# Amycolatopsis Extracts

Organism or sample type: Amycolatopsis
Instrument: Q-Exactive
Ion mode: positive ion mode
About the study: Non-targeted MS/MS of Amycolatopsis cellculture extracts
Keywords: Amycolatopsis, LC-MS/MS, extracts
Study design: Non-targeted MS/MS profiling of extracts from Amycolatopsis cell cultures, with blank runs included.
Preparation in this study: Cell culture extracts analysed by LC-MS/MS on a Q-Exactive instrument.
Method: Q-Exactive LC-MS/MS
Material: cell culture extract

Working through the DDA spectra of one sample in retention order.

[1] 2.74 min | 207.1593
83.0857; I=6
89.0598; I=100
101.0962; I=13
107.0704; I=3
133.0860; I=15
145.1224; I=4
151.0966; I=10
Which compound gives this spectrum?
Ion formula C10H23O4+; adduct and structure open. Class: Organooxygen compounds. Confidence 1.00.
Annotated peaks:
  83.0857: C6H11+ (loss of C4H12O4)
  89.0598: C4H9O2+ (loss of C6H14O2)
  101.0962: C6H13O+ (loss of C4H10O3)
  133.0860: C6H13O3+ (loss of C4H10O)
  151.0966: C6H15O4+ (loss of C4H8)

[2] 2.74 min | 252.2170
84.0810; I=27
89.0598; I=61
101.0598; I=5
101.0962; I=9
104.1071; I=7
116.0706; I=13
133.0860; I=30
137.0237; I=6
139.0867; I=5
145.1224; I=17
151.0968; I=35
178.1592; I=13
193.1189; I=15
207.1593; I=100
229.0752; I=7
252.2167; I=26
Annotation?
Ion formula C12H30NO4+; adduct and structure open. Class: Organooxygen compounds. Confidence 0.97.
Annotated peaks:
  89.0598: C4H9O2+ (loss of C8H21NO2)
  101.0598: C5H9O2+ (loss of C7H21NO2)
  101.0962: C6H13O+ (loss of C6H17NO3)
  133.0860: C6H13O3+ (loss of C6H17NO)
  151.0968: C6H15O4+ (loss of C6H15N)
  207.1593: C10H23O4+ (loss of C2H7N)
  252.2167: precursor

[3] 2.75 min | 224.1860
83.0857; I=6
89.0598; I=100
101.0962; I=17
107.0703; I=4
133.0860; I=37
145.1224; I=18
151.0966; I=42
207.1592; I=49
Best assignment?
Triethylene glycol monobutyl ether, CCCCOCCOCCOCCO; C10H22O4, [M+NH4]+. No standard was run. Class: Organooxygen compounds. Confidence 0.96.
Annotated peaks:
  83.0857: C6H11+ (loss of C4H15NO4)
  89.0598: C4H9O2+ (*CCOCCO)
  101.0962: C6H13O+ (*CCOCCCC)
  107.0703: C4H11O3+ (*OCCOCCO)
  145.1224: C8H17O2+ (*CCOCCOCCCC)
  151.0966: C6H15O4+ (*OCCOCCOCCO)
  207.1592: C10H23O4+ (loss of NH3)
Structure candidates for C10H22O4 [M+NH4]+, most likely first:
  Triethylene glycol monobutyl ether, CCCCOCCOCCOCCO (0.96)
  other (0.04)

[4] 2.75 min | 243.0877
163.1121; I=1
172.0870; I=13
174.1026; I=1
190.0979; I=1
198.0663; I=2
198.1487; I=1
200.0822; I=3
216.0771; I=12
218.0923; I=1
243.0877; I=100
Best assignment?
lumichrome, C12H10N4O2, [M+H]+, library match (level 2). SMILES Cc1cc2nc3[nH]c(=O)[nH]c(=O)c3nc2cc1C. Belongs to Pteridines and derivatives.
Annotated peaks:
  172.0870: C10H10N3+ (loss of C2HNO2)
  198.0663: C11H8N3O+ (loss of CH3NO)
  200.0822: C11H10N3O+ (loss of HNCO)
  216.0771: C11H10N3O2+ (loss of HCN)
  243.0877: precursor

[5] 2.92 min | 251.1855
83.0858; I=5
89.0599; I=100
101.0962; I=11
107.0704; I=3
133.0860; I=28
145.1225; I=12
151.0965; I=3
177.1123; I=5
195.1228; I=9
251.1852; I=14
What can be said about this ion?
Neutral formula C12H26O5 ([M+H]+); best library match Tetraethyleneglycol monobutyl ether, SMILES CCCCOCCOCCOCCOCCO. Stereochemistry is not determined.
Annotated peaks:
  83.0858: C6H11+ (loss of C6H16O5)
  89.0599: C4H9O2+ (*CCOCCO)
  101.0962: C6H13O+ (*CCOCCCC)
  107.0704: C4H11O3+ (*OCCOCCO)
  133.0860: C6H13O3+ (*CCOCCOCCO)
  145.1225: C8H17O2+ (*CCOCCOCCCC)
  151.0965: C6H15O4+ (*OCCOCCOCCO)
  177.1123: C8H17O4+ (*CCOCCOCCOCCO)
  195.1228: C8H19O5+ (*OCCOCCOCCOCCO)
  251.1852: precursor

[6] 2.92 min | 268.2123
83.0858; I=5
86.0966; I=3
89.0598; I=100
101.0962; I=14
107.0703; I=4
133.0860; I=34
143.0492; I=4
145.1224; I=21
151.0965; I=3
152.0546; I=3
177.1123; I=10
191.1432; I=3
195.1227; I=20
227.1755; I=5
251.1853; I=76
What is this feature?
Tetraethyleneglycol monobutyl ether, CCCCOCCOCCOCCOCCO; C12H26O5, [M+NH4]+. No standard was run. Class: Organooxygen compounds. Confidence 0.91.
Annotated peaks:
  83.0858: C6H11+ (loss of C6H19NO5)
  89.0598: C4H9O2+ (*CCOCCO)
  101.0962: C6H13O+ (*CCOCCCC)
  107.0703: C4H11O3+ (*OCCOCCO)
  133.0860: C6H13O3+ (*CCOCCOCCO)
  145.1224: C8H17O2+ (*CCOCCOCCCC)
  195.1227: C8H19O5+ (*OCCOCCOCCOCCO)
  251.1853: C12H27O5+ (loss of NH3)
Structure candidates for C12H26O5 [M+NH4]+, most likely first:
  Tetraethyleneglycol monobutyl ether, CCCCOCCOCCOCCOCCO (0.91)
  other (0.09)

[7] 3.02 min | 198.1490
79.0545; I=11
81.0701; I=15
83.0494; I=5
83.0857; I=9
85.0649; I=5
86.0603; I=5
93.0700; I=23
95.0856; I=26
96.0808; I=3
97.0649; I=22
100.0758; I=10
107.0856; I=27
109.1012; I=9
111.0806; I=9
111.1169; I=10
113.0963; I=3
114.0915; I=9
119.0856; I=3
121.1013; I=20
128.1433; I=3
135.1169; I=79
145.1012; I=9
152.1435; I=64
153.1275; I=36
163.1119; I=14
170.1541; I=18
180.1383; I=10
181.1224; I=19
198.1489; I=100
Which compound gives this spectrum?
Ion formula C11H20NO2+; adduct and structure open. Confidence 1.00.
Annotated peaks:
  79.0545: C6H7+ (loss of C5H13NO2)
  81.0701: C6H9+ (loss of C5H11NO2)
  83.0494: C5H7O+ (loss of C6H13NO)
  83.0857: C6H11+ (loss of C5H9NO2)
  85.0649: C5H9O+ (loss of C6H11NO)
  86.0603: C4H8NO+ (loss of C7H12O)
  93.0700: C7H9+ (loss of C4H11NO2)
  95.0856: C7H11+ (loss of C4H9NO2)
  96.0808: C6H10N+ (loss of C5H10O2)
  97.0649: C6H9O+ (loss of C5H11NO)
  100.0758: C5H10NO+ (loss of C6H10O)
  107.0856: C8H11+ (loss of C3H9NO2)
  109.1012: C8H13+ (loss of C3H7NO2)
  111.0806: C7H11O+ (loss of C4H9NO)
  111.1169: C8H15+ (loss of C3H5NO2)
  114.0915: C6H12NO+ (loss of C5H8O)
  121.1013: C9H13+ (loss of C2H7NO2)
  135.1169: C10H15+ (loss of CH5NO2)
  145.1012: C11H13+ (loss of 2 H2O + NH3)
  152.1435: C10H18N+ (loss of CH2O2)
  153.1275: C10H17O+ (loss of CH3NO)
  163.1119: C11H15O+ (loss of H2O + NH3)
  170.1541: C10H20NO+ (loss of CO)
  180.1383: C11H18NO+ (loss of H2O)
  181.1224: C11H17O2+ (loss of NH3)
  198.1489: precursor

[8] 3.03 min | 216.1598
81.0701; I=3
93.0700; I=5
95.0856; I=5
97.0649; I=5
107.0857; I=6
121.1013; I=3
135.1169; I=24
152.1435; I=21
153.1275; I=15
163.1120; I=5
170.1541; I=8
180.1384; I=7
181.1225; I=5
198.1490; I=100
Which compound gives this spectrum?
Likely formula C11H21NO3 ([M+H]+, ion C11H22NO3+). Confidence 1.00.
Annotated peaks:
  93.0700: C7H9+ (loss of C4H13NO3)
  95.0856: C7H11+ (loss of C4H11NO3)
  97.0649: C6H9O+ (loss of C5H13NO2)
  107.0857: C8H11+ (loss of C3H11NO3)
  135.1169: C10H15+ (loss of CH7NO3)
  152.1435: C10H18N+ (loss of CH2O2 + H2O)
  153.1275: C10H17O+ (loss of CH5NO2)
  163.1120: C11H15O+ (loss of 2 H2O + NH3)
  170.1541: C10H20NO+ (loss of CH2O2)
  180.1384: C11H18NO+ (loss of 2 H2O)
  181.1225: C11H17O2+ (loss of H2O + NH3)
  198.1490: C11H20NO2+ (loss of H2O)
Structure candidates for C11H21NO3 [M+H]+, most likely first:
  11-amino-11-oxoundecanoic acid, NC(=O)CCCCCCCCCC(=O)O (in silico) (0.19)
  11-amino-2-oxoundecanoic acid, NCCCCCCCCCC(=O)C(=O)O (0.03)
  other (0.78)

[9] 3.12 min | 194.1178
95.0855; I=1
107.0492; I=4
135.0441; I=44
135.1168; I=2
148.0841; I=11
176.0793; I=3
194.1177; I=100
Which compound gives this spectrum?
Ion formula C11H16NO2+; adduct and structure open. Confidence 1.00.
Annotated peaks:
  107.0492: C7H7O+ (loss of C4H9NO)
  135.0441: C8H7O2+ (loss of C3H9N)
  135.1168: C10H15+ (loss of CHNO2)
  194.1177: precursor

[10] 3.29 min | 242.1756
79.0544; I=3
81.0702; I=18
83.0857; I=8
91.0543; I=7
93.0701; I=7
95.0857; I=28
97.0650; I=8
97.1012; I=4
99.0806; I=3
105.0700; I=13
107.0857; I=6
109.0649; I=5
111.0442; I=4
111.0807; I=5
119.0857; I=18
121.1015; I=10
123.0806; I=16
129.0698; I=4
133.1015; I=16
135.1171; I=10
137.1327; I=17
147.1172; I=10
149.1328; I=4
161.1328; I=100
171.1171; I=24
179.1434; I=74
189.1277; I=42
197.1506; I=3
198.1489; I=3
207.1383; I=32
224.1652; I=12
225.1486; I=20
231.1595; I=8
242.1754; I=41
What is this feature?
Ion formula C13H24NO3+; adduct and structure open. Confidence 0.99.
Annotated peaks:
  81.0702: C6H9+ (loss of C7H15NO3)
  83.0857: C6H11+ (loss of C7H13NO3)
  91.0543: C7H7+ (loss of C6H17NO3)
  93.0701: C7H9+ (loss of C6H15NO3)
  95.0857: C7H11+ (loss of C6H13NO3)
  97.0650: C6H9O+ (loss of C7H15NO2)
  105.0700: C8H9+ (loss of C5H15NO3)
  107.0857: C8H11+ (loss of C5H13NO3)
  109.0649: C7H9O+ (loss of C6H15NO2)
  111.0807: C7H11O+ (loss of C6H13NO2)
  119.0857: C9H11+ (loss of C4H13NO3)
  121.1015: C9H13+ (loss of C4H11NO3)
  123.0806: C8H11O+ (loss of C5H13NO2)
  129.0698: C10H9+ (loss of C3H15NO3)
  133.1015: C10H13+ (loss of C3H11NO3)
  135.1171: C10H15+ (loss of C3H9NO3)
  137.1327: C10H17+ (loss of C3H7NO3)
  147.1172: C11H15+ (loss of C2H9NO3)
  161.1328: C12H17+ (loss of CH7NO3)
  171.1171: C13H15+ (loss of H9NO3)
  179.1434: C12H19O+ (loss of CH5NO2)
  189.1277: C13H17O+ (loss of 2 H2O + NH3)
  207.1383: C13H19O2+ (loss of H2O + NH3)
  224.1652: C13H22NO2+ (loss of H2O)
  225.1486: C13H21O3+ (loss of NH3)
  242.1754: precursor

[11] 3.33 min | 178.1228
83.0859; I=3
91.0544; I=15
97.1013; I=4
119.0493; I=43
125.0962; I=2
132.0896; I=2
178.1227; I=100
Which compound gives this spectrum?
Ion formula C11H16NO+; adduct and structure open. Confidence 1.00.
Annotated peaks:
  83.0859: C6H11+ (loss of C5H5NO)
  91.0544: C7H7+ (loss of C4H9NO)
  97.1013: C7H13+ (loss of C4H3NO)
  119.0493: C8H7O+ (loss of C3H9N)
  125.0962: C8H13O+ (loss of C3H3N)
  178.1227: precursor
Structure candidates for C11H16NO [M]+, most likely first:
  trimethyl(phenacyl)azanium, C[N+](C)(C)CC(=O)c1ccccc1 (0.31)
  other (0.69)

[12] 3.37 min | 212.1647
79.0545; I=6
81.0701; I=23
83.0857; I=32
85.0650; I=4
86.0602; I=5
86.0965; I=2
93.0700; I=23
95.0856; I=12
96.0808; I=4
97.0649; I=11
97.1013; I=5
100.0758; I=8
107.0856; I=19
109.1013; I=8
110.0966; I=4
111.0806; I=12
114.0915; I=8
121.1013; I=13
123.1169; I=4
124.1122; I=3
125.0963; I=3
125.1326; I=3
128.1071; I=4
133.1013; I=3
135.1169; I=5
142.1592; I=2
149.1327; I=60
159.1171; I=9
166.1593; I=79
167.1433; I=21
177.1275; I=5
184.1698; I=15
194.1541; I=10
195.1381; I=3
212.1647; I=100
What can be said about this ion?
Ion formula C12H22NO2+; adduct and structure open. Confidence 1.00.
Annotated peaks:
  79.0545: C6H7+ (loss of C6H15NO2)
  81.0701: C6H9+ (loss of C6H13NO2)
  83.0857: C6H11+ (loss of C6H11NO2)
  85.0650: C5H9O+ (loss of C7H13NO)
  86.0602: C4H8NO+ (loss of C8H14O)
  93.0700: C7H9+ (loss of C5H13NO2)
  95.0856: C7H11+ (loss of C5H11NO2)
  96.0808: C6H10N+ (loss of C6H12O2)
  97.0649: C6H9O+ (loss of C6H13NO)
  97.1013: C7H13+ (loss of C5H9NO2)
  100.0758: C5H10NO+ (loss of C7H12O)
  107.0856: C8H11+ (loss of C4H11NO2)
  109.1013: C8H13+ (loss of C4H9NO2)
  110.0966: C7H12N+ (loss of C5H10O2)
  111.0806: C7H11O+ (loss of C5H11NO)
  114.0915: C6H12NO+ (loss of C6H10O)
  121.1013: C9H13+ (loss of C3H9NO2)
  123.1169: C9H15+ (loss of C3H7NO2)
  125.1326: C9H17+ (loss of C3H5NO2)
  128.1071: C7H14NO+ (loss of C5H8O)
  135.1169: C10H15+ (loss of C2H7NO2)
  149.1327: C11H17+ (loss of CH5NO2)
  159.1171: C12H15+ (loss of 2 H2O + NH3)
  166.1593: C11H20N+ (loss of CH2O2)
  167.1433: C11H19O+ (loss of CH3NO)
  177.1275: C12H17O+ (loss of H2O + NH3)
  184.1698: C11H22NO+ (loss of CO)
  194.1541: C12H20NO+ (loss of H2O)
  212.1647: precursor

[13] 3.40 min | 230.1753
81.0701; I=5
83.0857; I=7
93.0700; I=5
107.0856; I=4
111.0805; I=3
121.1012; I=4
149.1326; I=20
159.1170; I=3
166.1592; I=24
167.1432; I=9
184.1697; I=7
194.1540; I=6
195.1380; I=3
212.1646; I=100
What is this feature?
Likely formula C12H23NO3 ([M+H]+, ion C12H24NO3+). Class: Fatty Acyls. Confidence 0.98.
Annotated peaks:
  81.0701: C6H9+ (loss of C6H15NO3)
  83.0857: C6H11+ (loss of C6H13NO3)
  93.0700: C7H9+ (loss of C5H15NO3)
  149.1326: C11H17+ (loss of CH7NO3)
  166.1592: C11H20N+ (loss of CH2O2 + H2O)
  167.1432: C11H19O+ (loss of CH5NO2)
  184.1697: C11H22NO+ (loss of CH2O2)
  194.1540: C12H20NO+ (loss of 2 H2O)
  212.1646: C12H22NO2+ (loss of H2O)
Structure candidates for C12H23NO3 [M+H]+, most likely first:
  12-amino-12-oxododecanoic acid, NC(=O)CCCCCCCCCCC(=O)O (in silico) (0.21)
  other (0.79)

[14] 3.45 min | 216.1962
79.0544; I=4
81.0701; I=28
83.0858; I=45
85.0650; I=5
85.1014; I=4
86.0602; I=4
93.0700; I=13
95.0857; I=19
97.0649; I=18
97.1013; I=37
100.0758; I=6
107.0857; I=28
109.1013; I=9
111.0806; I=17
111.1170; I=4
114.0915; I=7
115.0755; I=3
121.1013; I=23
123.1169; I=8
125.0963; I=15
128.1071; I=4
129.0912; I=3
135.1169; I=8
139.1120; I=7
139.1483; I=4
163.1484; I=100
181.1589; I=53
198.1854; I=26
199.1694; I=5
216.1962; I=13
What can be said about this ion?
Ion formula C12H26NO2+; adduct and structure open. Confidence 1.00.
Annotated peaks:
  81.0701: C6H9+ (loss of C6H17NO2)
  83.0858: C6H11+ (loss of C6H15NO2)
  85.0650: C5H9O+ (loss of C7H17NO)
  93.0700: C7H9+ (loss of C5H17NO2)
  95.0857: C7H11+ (loss of C5H15NO2)
  97.0649: C6H9O+ (loss of C6H17NO)
  97.1013: C7H13+ (loss of C5H13NO2)
  100.0758: C5H10NO+ (loss of C7H16O)
  107.0857: C8H11+ (loss of C4H15NO2)
  109.1013: C8H13+ (loss of C4H13NO2)
  111.0806: C7H11O+ (loss of C5H15NO)
  114.0915: C6H12NO+ (loss of C6H14O)
  121.1013: C9H13+ (loss of C3H13NO2)
  123.1169: C9H15+ (loss of C3H11NO2)
  135.1169: C10H15+ (loss of C2H11NO2)
  139.1120: C9H15O+ (loss of C3H11NO)
  139.1483: C10H19+ (loss of C2H7NO2)
  163.1484: C12H19+ (loss of 2 H2O + NH3)
  181.1589: C12H21O+ (loss of H2O + NH3)
  198.1854: C12H24NO+ (loss of H2O)
  199.1694: C12H23O2+ (loss of NH3)
  216.1962: precursor

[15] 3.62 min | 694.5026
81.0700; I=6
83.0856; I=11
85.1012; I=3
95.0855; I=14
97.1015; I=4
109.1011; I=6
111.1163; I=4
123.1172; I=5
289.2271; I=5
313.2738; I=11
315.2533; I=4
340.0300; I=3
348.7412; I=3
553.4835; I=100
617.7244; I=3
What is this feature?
Ion formula C36H73NO9P+; adduct and structure open. Class: Glycerophospholipids. Confidence 0.99.
Annotated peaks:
  81.0700: C6H9+
  83.0856: C6H11+
  95.0855: C7H11+
  97.1015: C7H13+
  109.1011: C8H13+
  123.1172: C9H15+
  313.2738: C19H37O3+
  553.4835: C34H65O5+ (loss of C2H8NO4P)

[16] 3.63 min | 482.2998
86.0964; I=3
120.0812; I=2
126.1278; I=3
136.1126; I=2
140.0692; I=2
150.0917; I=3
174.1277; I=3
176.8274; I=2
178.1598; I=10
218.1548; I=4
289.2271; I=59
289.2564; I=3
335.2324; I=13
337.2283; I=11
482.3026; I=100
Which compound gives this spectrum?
No confident match or formula.

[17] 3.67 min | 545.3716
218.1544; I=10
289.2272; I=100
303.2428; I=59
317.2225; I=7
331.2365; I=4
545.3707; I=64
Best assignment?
No annotation.

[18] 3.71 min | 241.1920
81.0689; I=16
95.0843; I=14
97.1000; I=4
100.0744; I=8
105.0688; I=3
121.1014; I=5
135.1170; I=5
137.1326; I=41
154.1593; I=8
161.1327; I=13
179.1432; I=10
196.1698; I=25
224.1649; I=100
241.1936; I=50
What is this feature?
Not annotated.
